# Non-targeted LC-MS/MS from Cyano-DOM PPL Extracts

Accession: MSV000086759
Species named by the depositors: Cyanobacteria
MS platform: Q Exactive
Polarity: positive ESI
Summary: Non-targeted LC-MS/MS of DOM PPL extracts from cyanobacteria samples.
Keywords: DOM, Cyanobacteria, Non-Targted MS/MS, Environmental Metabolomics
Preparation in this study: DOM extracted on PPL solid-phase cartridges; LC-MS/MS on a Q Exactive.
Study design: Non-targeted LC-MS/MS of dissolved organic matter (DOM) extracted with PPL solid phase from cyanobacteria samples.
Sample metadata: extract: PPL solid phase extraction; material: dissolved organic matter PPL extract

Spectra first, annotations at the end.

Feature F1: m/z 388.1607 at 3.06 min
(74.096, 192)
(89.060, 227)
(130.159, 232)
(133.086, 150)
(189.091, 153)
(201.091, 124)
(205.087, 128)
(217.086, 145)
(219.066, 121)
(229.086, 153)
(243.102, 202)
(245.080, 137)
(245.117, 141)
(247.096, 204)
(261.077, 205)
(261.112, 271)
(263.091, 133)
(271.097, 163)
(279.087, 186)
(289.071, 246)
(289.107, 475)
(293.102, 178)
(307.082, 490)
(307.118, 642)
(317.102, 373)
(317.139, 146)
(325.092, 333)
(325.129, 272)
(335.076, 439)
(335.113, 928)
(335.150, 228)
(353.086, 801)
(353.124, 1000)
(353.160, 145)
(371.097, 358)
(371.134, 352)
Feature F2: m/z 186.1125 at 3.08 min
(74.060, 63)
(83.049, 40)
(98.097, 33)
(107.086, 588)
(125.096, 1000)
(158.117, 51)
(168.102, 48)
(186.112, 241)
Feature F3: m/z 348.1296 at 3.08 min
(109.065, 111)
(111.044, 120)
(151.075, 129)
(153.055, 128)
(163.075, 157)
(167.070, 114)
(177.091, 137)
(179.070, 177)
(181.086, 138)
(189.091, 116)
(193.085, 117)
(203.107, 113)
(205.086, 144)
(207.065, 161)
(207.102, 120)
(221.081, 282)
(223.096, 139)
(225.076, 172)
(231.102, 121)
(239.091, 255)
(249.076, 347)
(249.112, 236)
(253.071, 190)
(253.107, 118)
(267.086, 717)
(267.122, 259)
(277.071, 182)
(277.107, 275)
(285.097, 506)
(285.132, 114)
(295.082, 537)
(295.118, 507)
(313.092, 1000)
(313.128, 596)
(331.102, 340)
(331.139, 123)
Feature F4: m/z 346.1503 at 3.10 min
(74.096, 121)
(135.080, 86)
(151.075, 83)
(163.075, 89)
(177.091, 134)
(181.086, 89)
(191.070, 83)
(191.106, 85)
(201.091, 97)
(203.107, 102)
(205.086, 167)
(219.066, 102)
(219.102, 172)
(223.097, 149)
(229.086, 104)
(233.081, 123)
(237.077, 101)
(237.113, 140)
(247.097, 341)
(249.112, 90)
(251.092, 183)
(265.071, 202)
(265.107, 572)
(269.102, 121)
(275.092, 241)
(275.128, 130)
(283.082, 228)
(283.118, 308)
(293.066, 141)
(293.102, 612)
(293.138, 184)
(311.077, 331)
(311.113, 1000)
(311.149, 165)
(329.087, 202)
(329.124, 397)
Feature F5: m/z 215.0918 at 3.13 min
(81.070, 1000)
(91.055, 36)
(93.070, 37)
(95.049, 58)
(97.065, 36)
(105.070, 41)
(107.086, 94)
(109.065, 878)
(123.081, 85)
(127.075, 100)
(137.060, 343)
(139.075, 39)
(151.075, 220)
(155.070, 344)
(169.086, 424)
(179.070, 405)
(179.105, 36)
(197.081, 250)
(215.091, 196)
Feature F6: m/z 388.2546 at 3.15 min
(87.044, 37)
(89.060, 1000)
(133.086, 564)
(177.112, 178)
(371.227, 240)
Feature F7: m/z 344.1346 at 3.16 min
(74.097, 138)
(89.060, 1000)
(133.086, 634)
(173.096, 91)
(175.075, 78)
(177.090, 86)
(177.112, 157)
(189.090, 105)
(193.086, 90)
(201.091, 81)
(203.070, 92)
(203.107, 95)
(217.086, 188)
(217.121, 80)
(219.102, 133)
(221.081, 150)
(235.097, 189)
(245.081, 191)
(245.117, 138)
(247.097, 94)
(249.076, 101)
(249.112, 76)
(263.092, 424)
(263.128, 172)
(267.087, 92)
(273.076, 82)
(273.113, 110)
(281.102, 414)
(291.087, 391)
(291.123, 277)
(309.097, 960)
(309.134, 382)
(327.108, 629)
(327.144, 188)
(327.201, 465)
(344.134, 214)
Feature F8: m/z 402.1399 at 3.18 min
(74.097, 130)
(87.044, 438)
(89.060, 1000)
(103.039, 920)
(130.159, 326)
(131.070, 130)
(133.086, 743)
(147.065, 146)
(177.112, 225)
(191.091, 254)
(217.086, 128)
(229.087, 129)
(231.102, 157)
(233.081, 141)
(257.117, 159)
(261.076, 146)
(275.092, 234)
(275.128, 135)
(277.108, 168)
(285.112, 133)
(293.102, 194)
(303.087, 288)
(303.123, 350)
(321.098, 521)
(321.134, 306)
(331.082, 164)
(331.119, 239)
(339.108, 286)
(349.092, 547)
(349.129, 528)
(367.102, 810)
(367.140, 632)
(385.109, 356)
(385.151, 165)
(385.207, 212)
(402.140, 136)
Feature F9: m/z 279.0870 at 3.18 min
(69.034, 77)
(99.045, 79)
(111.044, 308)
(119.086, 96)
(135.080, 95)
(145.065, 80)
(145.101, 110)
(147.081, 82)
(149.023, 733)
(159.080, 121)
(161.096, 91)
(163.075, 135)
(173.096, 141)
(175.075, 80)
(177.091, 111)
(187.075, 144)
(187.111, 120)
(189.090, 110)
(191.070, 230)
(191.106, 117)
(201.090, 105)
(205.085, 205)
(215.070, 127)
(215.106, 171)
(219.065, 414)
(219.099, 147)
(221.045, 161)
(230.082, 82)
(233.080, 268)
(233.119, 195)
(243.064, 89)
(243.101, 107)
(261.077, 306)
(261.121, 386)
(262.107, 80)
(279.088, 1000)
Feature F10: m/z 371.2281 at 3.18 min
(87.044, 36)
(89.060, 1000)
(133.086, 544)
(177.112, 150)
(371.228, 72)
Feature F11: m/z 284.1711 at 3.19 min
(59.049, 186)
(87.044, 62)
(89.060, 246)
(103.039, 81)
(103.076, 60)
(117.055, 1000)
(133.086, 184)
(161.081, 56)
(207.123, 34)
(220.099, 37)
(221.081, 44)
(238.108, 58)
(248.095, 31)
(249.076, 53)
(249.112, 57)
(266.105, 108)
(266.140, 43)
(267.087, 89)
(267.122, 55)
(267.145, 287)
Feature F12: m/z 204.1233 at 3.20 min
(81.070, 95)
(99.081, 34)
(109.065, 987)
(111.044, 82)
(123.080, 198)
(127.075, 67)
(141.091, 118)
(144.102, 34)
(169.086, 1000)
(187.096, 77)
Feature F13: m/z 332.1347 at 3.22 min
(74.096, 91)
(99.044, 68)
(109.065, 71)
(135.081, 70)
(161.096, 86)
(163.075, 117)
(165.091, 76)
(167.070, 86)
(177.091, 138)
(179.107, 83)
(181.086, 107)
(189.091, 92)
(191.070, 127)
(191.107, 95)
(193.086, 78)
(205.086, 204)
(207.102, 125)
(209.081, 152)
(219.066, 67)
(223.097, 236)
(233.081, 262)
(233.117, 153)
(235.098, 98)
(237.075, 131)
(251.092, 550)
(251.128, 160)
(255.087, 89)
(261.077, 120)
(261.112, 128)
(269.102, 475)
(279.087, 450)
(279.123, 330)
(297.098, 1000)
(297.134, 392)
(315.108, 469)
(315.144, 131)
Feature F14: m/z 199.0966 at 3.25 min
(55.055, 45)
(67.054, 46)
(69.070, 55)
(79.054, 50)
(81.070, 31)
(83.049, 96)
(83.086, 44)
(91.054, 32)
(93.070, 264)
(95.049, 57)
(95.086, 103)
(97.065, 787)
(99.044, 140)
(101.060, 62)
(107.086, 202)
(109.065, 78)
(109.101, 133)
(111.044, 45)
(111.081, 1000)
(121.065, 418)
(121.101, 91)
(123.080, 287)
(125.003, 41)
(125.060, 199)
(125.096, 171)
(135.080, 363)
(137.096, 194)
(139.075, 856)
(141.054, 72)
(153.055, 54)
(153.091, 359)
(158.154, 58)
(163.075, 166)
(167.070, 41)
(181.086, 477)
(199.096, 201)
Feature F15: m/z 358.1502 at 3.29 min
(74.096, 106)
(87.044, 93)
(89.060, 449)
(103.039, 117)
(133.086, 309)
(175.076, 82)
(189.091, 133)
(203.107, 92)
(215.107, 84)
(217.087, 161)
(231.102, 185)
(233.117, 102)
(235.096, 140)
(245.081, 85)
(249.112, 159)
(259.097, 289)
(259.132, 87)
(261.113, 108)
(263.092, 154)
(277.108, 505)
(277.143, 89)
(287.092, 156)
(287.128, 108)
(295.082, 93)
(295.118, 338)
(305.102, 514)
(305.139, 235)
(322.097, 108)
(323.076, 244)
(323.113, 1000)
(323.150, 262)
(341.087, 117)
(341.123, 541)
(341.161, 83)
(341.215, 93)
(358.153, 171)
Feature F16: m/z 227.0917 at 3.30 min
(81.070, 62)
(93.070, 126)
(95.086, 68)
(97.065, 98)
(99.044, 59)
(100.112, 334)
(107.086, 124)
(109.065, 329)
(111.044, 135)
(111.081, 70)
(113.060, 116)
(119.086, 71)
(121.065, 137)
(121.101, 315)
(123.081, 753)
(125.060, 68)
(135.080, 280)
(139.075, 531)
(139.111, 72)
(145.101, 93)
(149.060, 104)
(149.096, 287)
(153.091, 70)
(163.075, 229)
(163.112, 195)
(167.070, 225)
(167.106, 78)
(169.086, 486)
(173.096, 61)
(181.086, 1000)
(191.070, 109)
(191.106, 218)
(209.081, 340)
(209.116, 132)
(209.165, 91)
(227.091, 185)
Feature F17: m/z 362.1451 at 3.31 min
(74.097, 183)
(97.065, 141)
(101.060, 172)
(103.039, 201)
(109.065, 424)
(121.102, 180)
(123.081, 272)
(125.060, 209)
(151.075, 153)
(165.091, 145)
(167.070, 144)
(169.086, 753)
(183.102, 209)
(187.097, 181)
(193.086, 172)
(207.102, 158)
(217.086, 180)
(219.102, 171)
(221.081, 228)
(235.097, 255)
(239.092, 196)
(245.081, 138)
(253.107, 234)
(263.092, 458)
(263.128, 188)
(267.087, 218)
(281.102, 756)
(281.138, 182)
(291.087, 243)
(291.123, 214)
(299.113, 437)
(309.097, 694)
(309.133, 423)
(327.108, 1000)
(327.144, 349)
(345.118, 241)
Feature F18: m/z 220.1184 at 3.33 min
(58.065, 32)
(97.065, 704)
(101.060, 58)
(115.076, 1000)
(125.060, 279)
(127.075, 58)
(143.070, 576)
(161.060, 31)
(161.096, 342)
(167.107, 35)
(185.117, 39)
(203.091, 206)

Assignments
F1 (388.1607): Ion formula C17H26NO9+; adduct and structure open.
F2 (186.1125): Ion formula C9H16NO3+; adduct and structure open.
F3 (348.1296): C14H22NO9+; most likely C14H18O9 as [M+NH4]+. No structure assigned.
F4 (346.1503): Ion formula C15H24NO8+; adduct and structure open.
F5 (215.0918): C10H15O5+; most likely C10H14O5 as [M+H]+. No structure assigned.
F6 (388.2546): [M+NH4]+ of C16H34O9: Octaethylene glycol, OCCOCCOCCOCCOCCOCCOCCOCCO. Class: Organooxygen compounds.
Ranked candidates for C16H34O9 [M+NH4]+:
  Octaethylene glycol, OCCOCCOCCOCCOCCOCCOCCOCCO (0.91)
  other (0.09)
F7 (344.1346): C15H22NO8+; most likely C15H18O8 as [M+NH4]+. No structure assigned.
F8 (402.1399): C17H24NO10+; most likely C17H20O10 as [M+NH4]+. No structure assigned.
F9 (279.0870): Ion formula C14H15O6+; adduct and structure open.
F10 (371.2281): [M+H]+ of C16H34O9: Octaethylene glycol, OCCOCCOCCOCCOCCOCCOCCOCCO. Class: Organooxygen compounds.
Ranked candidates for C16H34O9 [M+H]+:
  Octaethylene glycol, OCCOCCOCCOCCOCCOCCOCCOCCO (0.92)
  other (0.08)
F11 (284.1711): C11H26NO7+; most likely C11H22O7 as [M+NH4]+. No structure assigned. Class: Carboxylic acids and derivatives.
F12 (204.1233): Ion formula C9H18NO4+; adduct and structure open. Class: Lactones.
F13 (332.1347): C14H22NO8+; most likely C14H18O8 as [M+NH4]+. No structure assigned.
F14 (199.0966): Ion formula C10H15O4+; adduct and structure open.
F15 (358.1502): Ion formula C16H24NO8+; adduct and structure open.
F16 (227.0917): Ion formula C11H15O5+; adduct and structure open.
F17 (362.1451): Ion formula C15H24NO9+; adduct and structure open.
F18 (220.1184): Ion formula C9H18NO5+; adduct and structure open.
